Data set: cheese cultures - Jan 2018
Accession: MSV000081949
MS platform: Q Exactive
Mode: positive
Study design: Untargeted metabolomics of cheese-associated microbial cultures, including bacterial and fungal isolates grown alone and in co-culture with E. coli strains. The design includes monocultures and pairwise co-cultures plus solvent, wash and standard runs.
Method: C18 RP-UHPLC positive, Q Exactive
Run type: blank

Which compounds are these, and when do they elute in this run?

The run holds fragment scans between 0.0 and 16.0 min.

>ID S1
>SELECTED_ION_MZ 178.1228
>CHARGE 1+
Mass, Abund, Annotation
58.066, 26.4, C3H8N+ (loss of C8H8O)
88.022, 18.1, 
91.054, 11.9, C7H7+ (loss of C4H9NO)
102.948, 12.8, 
113.964, 6.2, 
119.049, 58.0, C8H7O+ (loss of C3H9N)
140.951, 6.4, 
142.967, 4.8, 
155.975, 48.1, 
178.122, 100.0, C11H16NO+ precursor
The ion is C11H16NO+. RT = 442 s.
Structure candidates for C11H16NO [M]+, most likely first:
- trimethyl(phenacyl)azanium, C[N+](C)(C)CC(=O)c1ccccc1 (23%)
- (3-formylphenyl)methyl-trimethylazanium, C[N+](C)(C)Cc1cccc(C=O)c1 (18%)
- (2-formylphenyl)methyl-trimethylazanium, C[N+](C)(C)Cc1ccccc1C=O (17%)
- (4-formylphenyl)methyl-trimethylazanium, C[N+](C)(C)Cc1ccc(C=O)cc1 (4%)
- other (38%)

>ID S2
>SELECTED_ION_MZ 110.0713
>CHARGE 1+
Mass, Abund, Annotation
68.050, 0.6, C4H6N+ (loss of CH2N2)
69.045, 7.1, C3H5N2+ (loss of C2H3N)
70.065, 3.8, C4H8N+ (loss of CN2)
83.060, 1.8, C4H7N2+ (loss of HCN)
87.004, 1.4, 
93.045, 3.6, C5H5N2+ (loss of NH3)
110.071, 100.0, C5H8N3+ precursor
The ion is C5H8N3+. RT = 348 s

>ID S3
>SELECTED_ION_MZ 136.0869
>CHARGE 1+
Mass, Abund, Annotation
70.942, 6.9, 
91.054, 18.0, 
94.065, 5.5, C6H8N+ (loss of CH2N2)
95.060, 16.8, C5H7N2+ (loss of C2H3N)
96.068, 8.8, 
109.076, 46.6, C6H9N2+ (loss of HCN)
111.968, 7.7, 
119.060, 8.1, C7H7N2+ (loss of NH3)
120.056, 4.8, C6H6N3+ (loss of CH4)
136.087, 100.0, C7H10N3+ precursor
The ion is C7H10N3+. RT = 358 s

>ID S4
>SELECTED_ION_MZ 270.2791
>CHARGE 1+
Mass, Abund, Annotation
57.070, 19.8, C4H9+
71.086, 26.6, C5H11+ (loss of C12H25NO)
75.058, 1.3, 
102.965, 1.5, 
158.154, 38.8, C9H20NO+ (loss of C8H16)
236.728, 1.5, 
270.279, 100.0, C17H36NO+ precursor
C17H36NO+; most likely C17H35NO as [M+H]+. No structure assigned. RT = 653 s.
Structure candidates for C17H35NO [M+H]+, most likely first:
- N,N-bis(2-ethylhexyl)formamide, CCCCC(CC)CN(C=O)CC(CC)CCCC (16%)
- N,N-dioctylformamide, CCCCCCCCN(C=O)CCCCCCCC (6%)
- N-octylnonanamide, CCCCCCCCNC(=O)CCCCCCCC (4%)
- other (74%)

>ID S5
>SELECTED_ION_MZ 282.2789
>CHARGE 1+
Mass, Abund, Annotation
57.070, 10.2, C4H9+
60.045, 12.0, C2H6NO+
69.070, 26.7, C5H9+
83.086, 12.8, C6H11+ (loss of C12H25NO)
90.977, 9.1, 
97.101, 9.1, C7H13+ (loss of C11H23NO)
111.117, 8.3, C8H15+ (loss of C10H21NO)
147.003, 8.6, 
240.268, 43.9, C16H34N+ (loss of C2H2O)
282.279, 100.0, C18H36NO+ precursor
The ion is C18H36NO+. RT = 259 s.
Structure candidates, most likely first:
- CCCCCCC=CCCCCCCCCNC(C)=O as [M+H]+ (in silico) (13%)
- N-[(2S,3R)-3-hydroxyhexadecan-2-yl]acetamide, CCCCCCCCCCCCCC(O)C(C)NC(C)=O as [M+H-H2O]+ (8%)
- other (79%)

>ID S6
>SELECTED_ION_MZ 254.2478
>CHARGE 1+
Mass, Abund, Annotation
60.045, 12.3, C2H6NO+ (loss of C14H26)
69.070, 29.7, C5H9+ (loss of C11H23NO)
83.086, 24.0, C6H11+ (loss of C10H21NO)
97.101, 11.2, C7H13+ (loss of C9H19NO)
117.988, 28.7, 
118.972, 27.1, 
195.113, 12.2, 
212.237, 42.5, C14H30N+ (loss of C2H2O)
213.011, 10.3, 
254.247, 100.0, C16H32NO+ precursor
The ion is C16H32NO+. RT = 230 s.
Structure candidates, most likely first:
- N-(3-hydroxytetradecan-2-yl)acetamide, CCCCCCCCCCCC(O)C(C)NC(C)=O as [M+H-H2O]+ (24%)
- N-[(Z)-tetradec-9-enyl]acetamide, CCCCC=CCCCCCCCCNC(C)=O as [M+H]+ (15%)
- other (61%)

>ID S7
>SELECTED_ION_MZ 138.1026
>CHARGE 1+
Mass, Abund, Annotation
56.050, 4.9, C3H6N+ (loss of C4H6N2)
57.045, 2.5, C2H5N2+ (loss of C5H7N)
80.050, 1.5, C5H6N+ (loss of C2H6N2)
96.081, 1.9, C6H10N+ (loss of CH2N2)
97.076, 8.9, C5H9N2+ (loss of C2H3N)
98.060, 1.4, 
98.096, 1.3, C6H12N+ (loss of CN2)
110.071, 1.4, C5H8N3+ (loss of C2H4)
121.076, 4.0, C7H9N2+ (loss of NH3)
138.102, 100.0, C7H12N3+ precursor
The ion is C7H12N3+. RT = 345 s

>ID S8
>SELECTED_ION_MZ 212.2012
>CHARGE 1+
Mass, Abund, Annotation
55.055, 12.3, C4H7+ (loss of C9H19NO)
60.045, 16.5, C2H6NO+ (loss of C11H20)
69.070, 24.5, C5H9+ (loss of C8H17NO)
83.086, 53.1, C6H11+ (loss of C7H15NO)
88.076, 12.8, C4H10NO+ (loss of C9H16)
91.054, 19.2, C7H7+ (loss of C6H19NO)
97.101, 54.9, C7H13+ (loss of C6H13NO)
170.191, 82.5, C11H24N+ (loss of C2H2O)
171.150, 13.5, 
212.201, 100.0, C13H26NO+ precursor
The ion is C13H26NO+. RT = 669 s

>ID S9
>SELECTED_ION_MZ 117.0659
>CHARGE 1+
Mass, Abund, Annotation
56.050, 100.0, C3H6N+ (loss of CH3NO2)
58.065, 5.3, C3H8N+ (loss of CHNO2)
66.090, 3.2, 
70.065, 6.7, 
72.081, 3.7, 
74.097, 51.4, 
75.055, 17.3, C2H7N2O+ (loss of C2H2O)
76.039, 38.6, C2H6NO2+ (loss of C2H3N)
85.040, 95.7, C3H5N2O+ (loss of CH4O)
117.066, 60.6, C4H9N2O2+ precursor
The ion is C4H9N2O2+. RT = 254 s

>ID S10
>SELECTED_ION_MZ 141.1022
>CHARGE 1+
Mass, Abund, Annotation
58.066, 16.0, C3H8N+ (loss of C4H5NO)
59.061, 34.3, C2H7N2+ (loss of C5H6O)
60.045, 7.6, C2H6NO+ (loss of C5H7N)
82.065, 16.5, C5H8N+ (loss of C2H5NO)
83.049, 18.6, C5H7O+ (loss of C2H6N2)
99.092, 82.2, C5H11N2+ (loss of C2H2O)
100.076, 18.9, C5H10NO+ (loss of C2H3N)
116.972, 8.0, 
118.967, 16.7, 
141.102, 100.0, C7H13N2O+ precursor
The ion is C7H13N2O+. RT = 345 s

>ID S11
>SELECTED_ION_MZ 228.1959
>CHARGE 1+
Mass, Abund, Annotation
67.055, 29.9, C5H7+ (loss of C8H19NO2)
69.070, 24.8, C5H9+ (loss of C8H17NO2)
81.070, 42.3, C6H9+ (loss of C7H17NO2)
83.086, 42.6, C6H11+ (loss of C7H15NO2)
95.086, 100.0, C7H11+ (loss of C6H15NO2)
97.101, 34.3, C7H13+ (loss of C6H13NO2)
109.101, 64.9, C8H13+ (loss of C5H13NO2)
133.101, 36.7, C10H13+ (loss of C3H13NO2)
163.965, 34.8, 
175.148, 68.8, C13H19+ (loss of 2 H2O + NH3)
The ion is C13H26NO2+. RT = 625 s

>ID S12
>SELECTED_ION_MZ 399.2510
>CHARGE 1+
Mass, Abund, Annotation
55.055, 32.2, C4H7+
57.070, 81.2, C4H9+
59.050, 7.4, C3H7O+
83.086, 35.0, C6H11+
98.984, 16.8, H4O4P+
101.096, 50.5, C6H13O+
125.000, 6.0, C2H6O4P+
143.011, 18.5, C2H8O5P+
199.073, 100.0, C6H16O5P+
299.161, 33.6, C12H28O6P+ (loss of C6H12O)
Tri(butoxyethyl)phosphate, CCCCOCCOP(=O)(OCCOCCCC)OCCOCCCC or a close isomer (C18H39O7P, [M+H]+). Likely class: Organic phosphoric acids and derivatives. RT = 641 s.
Structure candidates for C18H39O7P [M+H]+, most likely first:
- Tri(butoxyethyl)phosphate, CCCCOCCOP(=O)(OCCOCCCC)OCCOCCCC (48%)
- other (52%)

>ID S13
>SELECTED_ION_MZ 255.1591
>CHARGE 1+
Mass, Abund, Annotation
57.070, 9.6, C4H9+ (loss of C10H14O4)
109.101, 17.0, C8H13+ (loss of C6H10O4)
137.096, 7.4, C9H13O+ (loss of C5H10O3)
139.075, 12.0, C8H11O2+ (loss of C6H12O2)
149.133, 10.4, C11H17+ (loss of C3H6O4)
151.148, 11.7, C11H19+ (loss of C3H4O4)
167.143, 7.0, C11H19O+ (loss of C3H4O3)
195.138, 100.0, C12H19O2+ (loss of C2H4O2)
196.141, 6.8, 
255.159, 9.8, C14H23O4+ precursor
The ion is C14H23O4+. RT = 626 s

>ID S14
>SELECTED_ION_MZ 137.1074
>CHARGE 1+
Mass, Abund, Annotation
69.045, 4.7, C3H5N2+ (loss of C5H8)
95.060, 9.0, C5H7N2+ (loss of C3H6)
96.056, 5.7, 
96.081, 2.3, C6H10N+ (loss of C2H3N)
97.076, 4.5, C5H9N2+ (loss of C3H4)
109.076, 11.7, C6H9N2+ (loss of C2H4)
110.071, 3.6, 
119.060, 2.5, 
120.056, 5.6, 
137.107, 100.0, C8H13N2+ precursor
The ion is C8H13N2+. RT = 352 s.
Structure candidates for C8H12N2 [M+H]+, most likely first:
- 2-ethyl-3,5-dimethylpyrazine, CCc1ncc(C)nc1C (7%)
- 2,3,5,6-Tetramethylpyrazine, Cc1nc(C)c(C)nc1C (6%)
- 3-Ethyl-2,5-dimethylpyrazine, CCc1nc(C)cnc1C (6%)
- 2-Isopropyl-5-methylpyrazine, Cc1cnc(C(C)C)cn1 (4%)
- 5-Ethyl-2,3-dimethylpyrazine, CCc1cnc(C)c(C)n1 (3%)
- other (74%)

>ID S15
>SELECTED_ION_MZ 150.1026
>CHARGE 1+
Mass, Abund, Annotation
68.050, 6.1, C4H6N+ (loss of C4H6N2)
69.045, 2.6, C3H5N2+ (loss of C5H7N)
109.076, 29.3, C6H9N2+ (loss of C2H3N)
110.060, 4.6, 
110.084, 19.7, 
122.096, 4.5, 
123.092, 4.9, C7H11N2+ (loss of HCN)
133.076, 12.7, C8H9N2+ (loss of NH3)
134.071, 3.5, C7H8N3+ (loss of CH4)
150.102, 100.0, C8H12N3+ precursor
The ion is C8H12N3+. RT = 256 s

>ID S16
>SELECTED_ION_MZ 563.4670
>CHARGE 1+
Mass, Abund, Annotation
90.977, 3.6, 
111.044, 5.7, C6H7O2+
153.055, 15.4, C8H9O3+
181.050, 9.2, C9H9O4+
191.106, 6.2, C12H15O2+
209.117, 100.0, C12H17O3+
210.120, 11.6, 
237.112, 74.8, C13H17O4+
238.116, 5.2, 
293.174, 5.7, C17H25O4+
The ion is C35H63O5+. RT = 238 s

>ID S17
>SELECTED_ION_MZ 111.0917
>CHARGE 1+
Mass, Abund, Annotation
69.045, 1.9, C3H5N2+ (loss of C3H6)
70.065, 14.6, C4H8N+ (loss of C2H3N)
83.061, 1.5, C4H7N2+ (loss of C2H4)
93.045, 0.7, 
94.065, 0.8, C6H8N+ (loss of NH3)
96.068, 0.6, 
111.092, 100.0, C6H11N2+ precursor
The ion is C6H11N2+. RT = 345 s

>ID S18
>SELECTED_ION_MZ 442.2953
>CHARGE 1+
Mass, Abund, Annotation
57.070, 20.3, C4H9+
71.086, 4.5, C5H11+
107.049, 100.0, C7H7O+
163.112, 33.7, C11H15O+
191.106, 29.8, C12H15O2+
229.086, 27.6, C14H13O3+
247.168, 8.6, 
285.149, 32.5, C18H21O3+ (loss of C9H19NO)
313.142, 5.1, C19H21O4+ (loss of C8H19N)
341.912, 5.0, 
C27H40NO4+; most likely C27H36O4 as [M+NH4]+. No structure assigned. Likely class: Benzene and substituted derivatives. RT = 650 s

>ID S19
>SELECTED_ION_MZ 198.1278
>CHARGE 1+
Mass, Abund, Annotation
74.097, 9.2, 
91.054, 100.0, C7H7+ (loss of C7H9N)
100.076, 3.8, 
115.964, 9.4, 
133.974, 3.5, 
156.175, 3.4, 
158.154, 10.4, 
181.103, 5.0, 
181.115, 5.6, 
198.128, 12.4, C14H16N+ precursor
The ion is C14H16N+. Likely class: Benzene and substituted derivatives. RT = 252 s

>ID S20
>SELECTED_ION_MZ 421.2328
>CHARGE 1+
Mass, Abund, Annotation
52.027, 1.7, 
72.018, 1.6, 
146.982, 34.5, C2H5NaO4P+
171.136, 2.3, 
203.045, 8.8, C6H13NaO4P+
221.056, 8.4, C6H15NaO5P+
321.143, 28.8, C12H27NaO6P+ (loss of C6H12O)
322.150, 2.7, 
421.232, 100.0, C18H39NaO7P+ precursor
C18H39NaO7P+; most likely C18H39O7P as [M+Na]+. No structure assigned. Likely class: Organic phosphoric acids and derivatives. RT = 641 s

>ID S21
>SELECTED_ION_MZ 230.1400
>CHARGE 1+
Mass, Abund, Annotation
132.054, 4.7, 
148.087, 10.4, C8H10N3+ (loss of C4H6N2)
172.087, 4.7, C10H10N3+ (loss of C2H6N2)
189.114, 9.3, C10H13N4+ (loss of C2H3N)
213.114, 9.2, C12H13N4+ (loss of NH3)
230.140, 100.0, C12H16N5+ precursor
The ion is C12H16N5+. RT = 337 s

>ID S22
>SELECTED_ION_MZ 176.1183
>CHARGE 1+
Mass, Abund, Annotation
134.071, 9.9, C7H8N3+ (loss of C3H6)
135.055, 2.6, 
135.092, 9.9, C8H11N2+ (loss of C2H3N)
136.087, 13.4, C7H10N3+ (loss of C3H4)
136.100, 6.8, C8H12N2+•
137.095, 2.9, 
148.087, 3.5, C8H10N3+ (loss of C2H4)
158.071, 3.6, 
159.066, 2.7, 
176.118, 100.0, C10H14N3+ precursor
The ion is C10H14N3+. RT = 269 s

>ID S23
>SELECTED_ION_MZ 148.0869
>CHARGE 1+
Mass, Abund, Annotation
66.034, 3.4, C4H4N+ (loss of C4H6N2)
67.029, 0.8, C3H3N2+ (loss of C5H7N)
80.050, 1.6, C5H6N+ (loss of C3H4N2)
107.060, 7.8, C6H7N2+ (loss of C2H3N)
108.056, 1.1, C5H6N3+ (loss of C3H4)
108.081, 1.0, C7H10N+ (loss of CN2)
121.076, 2.6, C7H9N2+ (loss of HCN)
122.071, 0.7, C6H8N3+ (loss of C2H2)
125.071, 1.2, 
148.087, 100.0, C8H10N3+ precursor
The ion is C8H10N3+. RT = 349 s

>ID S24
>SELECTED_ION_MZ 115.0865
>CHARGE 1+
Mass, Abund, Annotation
56.050, 25.6, C3H6N+ (loss of C2H5NO)
57.034, 4.1, C3H5O+ (loss of C2H6N2)
59.061, 27.5, C2H7N2+ (loss of C3H4O)
60.045, 3.9, 
70.065, 24.7, C4H8N+ (loss of CH3NO)
73.076, 100.0, C3H9N2+ (loss of C2H2O)
74.060, 14.8, C3H8NO+ (loss of C2H3N)
74.097, 31.0, 
91.057, 19.4, 
115.087, 9.6, C5H11N2O+ precursor
C5H11N2O+; most likely C5H10N2O as [M+H]+. No structure assigned. RT = 254 s

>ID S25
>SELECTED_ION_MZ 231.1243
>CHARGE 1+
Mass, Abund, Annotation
72.081, 8.2, C4H10N+ (loss of C8H5N3O)
86.096, 32.1, 
148.087, 36.2, C8H10N3+ (loss of C4H5NO)
188.118, 8.2, C11H14N3+ (loss of HNCO)
189.113, 38.6, C10H13N4+ (loss of C2H2O)
190.097, 26.8, C10H12N3O+ (loss of C2H3N)
231.123, 100.0, C12H15N4O+ precursor
The ion is C12H15N4O+. RT = 654 s
